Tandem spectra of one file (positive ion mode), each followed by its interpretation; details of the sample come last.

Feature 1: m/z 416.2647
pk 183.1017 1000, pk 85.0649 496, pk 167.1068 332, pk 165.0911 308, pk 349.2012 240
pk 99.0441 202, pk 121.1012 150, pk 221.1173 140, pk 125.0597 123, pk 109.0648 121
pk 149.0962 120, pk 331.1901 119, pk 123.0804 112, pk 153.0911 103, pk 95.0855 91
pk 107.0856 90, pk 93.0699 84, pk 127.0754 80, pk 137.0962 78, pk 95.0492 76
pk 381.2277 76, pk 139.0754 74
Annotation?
Composition C21H38NO7+; not identified further. Estimated probability 0.99. Retention 421 s.

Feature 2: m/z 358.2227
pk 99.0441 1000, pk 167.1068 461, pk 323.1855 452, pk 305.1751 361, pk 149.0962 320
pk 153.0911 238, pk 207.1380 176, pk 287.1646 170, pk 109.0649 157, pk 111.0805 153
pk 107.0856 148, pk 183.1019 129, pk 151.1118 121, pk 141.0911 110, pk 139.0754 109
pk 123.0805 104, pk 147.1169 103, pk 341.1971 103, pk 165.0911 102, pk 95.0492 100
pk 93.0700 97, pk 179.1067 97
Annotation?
Ion C18H32NO6+, likely [M+NH4]+ of C18H28O6; structure open. Estimated probability 0.96. Retention 421 s.

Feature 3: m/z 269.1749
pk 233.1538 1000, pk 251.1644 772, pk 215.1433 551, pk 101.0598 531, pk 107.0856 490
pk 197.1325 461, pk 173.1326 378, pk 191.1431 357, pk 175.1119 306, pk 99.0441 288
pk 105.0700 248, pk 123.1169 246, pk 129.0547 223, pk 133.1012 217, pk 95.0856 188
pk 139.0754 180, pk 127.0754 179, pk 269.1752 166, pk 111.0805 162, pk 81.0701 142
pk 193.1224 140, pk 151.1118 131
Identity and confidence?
Composition C15H25O4+; not identified further. Estimated probability 1.00. Retention 424 s.

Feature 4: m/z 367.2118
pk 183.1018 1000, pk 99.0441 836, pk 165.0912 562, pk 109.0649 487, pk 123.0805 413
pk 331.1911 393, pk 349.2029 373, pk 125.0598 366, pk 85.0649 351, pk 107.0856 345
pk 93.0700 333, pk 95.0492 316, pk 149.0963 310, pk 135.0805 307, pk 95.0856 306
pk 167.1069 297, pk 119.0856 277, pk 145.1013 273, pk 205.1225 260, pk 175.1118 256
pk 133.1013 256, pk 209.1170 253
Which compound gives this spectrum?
Composition C20H31O6+; not identified further. Estimated probability 0.97. Retention 424 s.

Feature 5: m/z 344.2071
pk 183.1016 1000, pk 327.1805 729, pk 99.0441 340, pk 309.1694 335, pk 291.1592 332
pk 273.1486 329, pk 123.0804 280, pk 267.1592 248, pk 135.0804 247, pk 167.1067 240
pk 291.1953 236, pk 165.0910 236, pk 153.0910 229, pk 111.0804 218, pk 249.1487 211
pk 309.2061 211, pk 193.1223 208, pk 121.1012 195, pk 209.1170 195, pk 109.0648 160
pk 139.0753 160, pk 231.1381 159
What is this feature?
Ion C17H30NO6+, likely [M+NH4]+ of C17H26O6; structure open. Estimated probability 0.99. Retention 420 s.

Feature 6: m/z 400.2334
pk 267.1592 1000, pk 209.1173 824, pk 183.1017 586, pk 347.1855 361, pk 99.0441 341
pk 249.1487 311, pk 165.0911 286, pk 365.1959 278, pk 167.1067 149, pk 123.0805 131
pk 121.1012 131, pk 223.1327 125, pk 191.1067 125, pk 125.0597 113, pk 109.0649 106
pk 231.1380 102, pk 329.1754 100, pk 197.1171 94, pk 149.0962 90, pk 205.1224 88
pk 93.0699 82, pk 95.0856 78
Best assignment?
Ion C20H34NO7+, likely [M+NH4]+ of C20H30O7; structure open. Estimated probability 0.99. Retention 421 s.

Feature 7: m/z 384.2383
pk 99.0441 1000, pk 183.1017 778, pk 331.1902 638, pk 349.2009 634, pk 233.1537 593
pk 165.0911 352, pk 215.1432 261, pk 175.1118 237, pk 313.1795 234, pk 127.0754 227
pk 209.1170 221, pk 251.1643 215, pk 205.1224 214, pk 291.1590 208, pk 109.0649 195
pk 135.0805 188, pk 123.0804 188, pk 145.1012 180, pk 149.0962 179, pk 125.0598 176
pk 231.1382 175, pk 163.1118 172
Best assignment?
Ion C20H34NO6+, likely [M+NH4]+ of C20H30O6; structure open. Estimated probability 0.98. Retention 422 s.

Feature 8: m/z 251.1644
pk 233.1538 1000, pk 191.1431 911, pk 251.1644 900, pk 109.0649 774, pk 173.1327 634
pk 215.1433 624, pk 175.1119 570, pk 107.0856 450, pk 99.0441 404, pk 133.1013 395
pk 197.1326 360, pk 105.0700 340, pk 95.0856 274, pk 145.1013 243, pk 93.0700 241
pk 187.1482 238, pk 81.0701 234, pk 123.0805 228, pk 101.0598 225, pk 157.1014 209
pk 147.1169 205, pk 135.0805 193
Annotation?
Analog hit: Dihydroartemisinin | CC1CCC2C(C)C(O)OC3OC4(C)CCC1C32OO4 | [M+H-2H2O]+ | delta +2.0157 | +H2. Ion formula C15H23O3+. Treat the relationship as a lead only. May be an in-source fragment of scan 3. Retention 423 s.

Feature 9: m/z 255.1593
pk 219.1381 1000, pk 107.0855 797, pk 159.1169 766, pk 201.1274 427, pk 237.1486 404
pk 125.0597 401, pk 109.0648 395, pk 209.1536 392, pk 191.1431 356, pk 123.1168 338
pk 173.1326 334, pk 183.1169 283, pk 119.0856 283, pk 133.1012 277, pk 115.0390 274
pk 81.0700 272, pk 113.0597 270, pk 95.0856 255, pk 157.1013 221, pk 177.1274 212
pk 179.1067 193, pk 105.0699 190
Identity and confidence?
Ion C14H23O4+, likely [M+H]+ of C14H22O4; structure open. Estimated probability 0.85. Retention 422 s.

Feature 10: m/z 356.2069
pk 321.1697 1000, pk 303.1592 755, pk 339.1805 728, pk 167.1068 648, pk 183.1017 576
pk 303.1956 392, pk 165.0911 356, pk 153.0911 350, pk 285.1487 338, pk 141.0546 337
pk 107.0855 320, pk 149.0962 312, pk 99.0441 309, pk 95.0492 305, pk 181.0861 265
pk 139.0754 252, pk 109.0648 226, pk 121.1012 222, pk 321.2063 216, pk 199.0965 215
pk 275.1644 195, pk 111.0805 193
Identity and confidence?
Ion C18H30NO6+, likely [M+NH4]+ of C18H26O6; structure open. Estimated probability 0.97. Retention 421 s.

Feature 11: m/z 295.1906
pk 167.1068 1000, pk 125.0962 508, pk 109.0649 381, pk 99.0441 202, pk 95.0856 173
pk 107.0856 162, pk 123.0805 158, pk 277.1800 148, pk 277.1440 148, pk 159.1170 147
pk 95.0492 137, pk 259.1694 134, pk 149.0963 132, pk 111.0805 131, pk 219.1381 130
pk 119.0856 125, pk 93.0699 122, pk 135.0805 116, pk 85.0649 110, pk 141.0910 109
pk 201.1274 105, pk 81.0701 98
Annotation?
Ion C17H27O4+, likely [M+H]+ of C17H26O4; structure open. Estimated probability 0.85. Retention 423 s.

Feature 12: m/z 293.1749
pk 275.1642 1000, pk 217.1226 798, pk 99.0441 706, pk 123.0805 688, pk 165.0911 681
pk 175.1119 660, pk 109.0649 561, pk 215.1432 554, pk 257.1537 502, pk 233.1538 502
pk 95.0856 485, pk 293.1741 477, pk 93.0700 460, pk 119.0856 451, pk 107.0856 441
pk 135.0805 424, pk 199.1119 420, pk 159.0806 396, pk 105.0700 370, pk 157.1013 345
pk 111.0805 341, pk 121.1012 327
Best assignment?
Composition C17H25O4+; not identified further. Estimated probability 1.00. Retention 423 s.

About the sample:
Source given for the study: environmental samples
MS platform: Q Exactive
Study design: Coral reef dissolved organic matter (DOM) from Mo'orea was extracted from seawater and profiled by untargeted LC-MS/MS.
Setting: coral reef, Mo'orea
Material: seawater DOM (PPL extract)
Method: Q Exactive LC-MS/MS, PPL extract
Dataset: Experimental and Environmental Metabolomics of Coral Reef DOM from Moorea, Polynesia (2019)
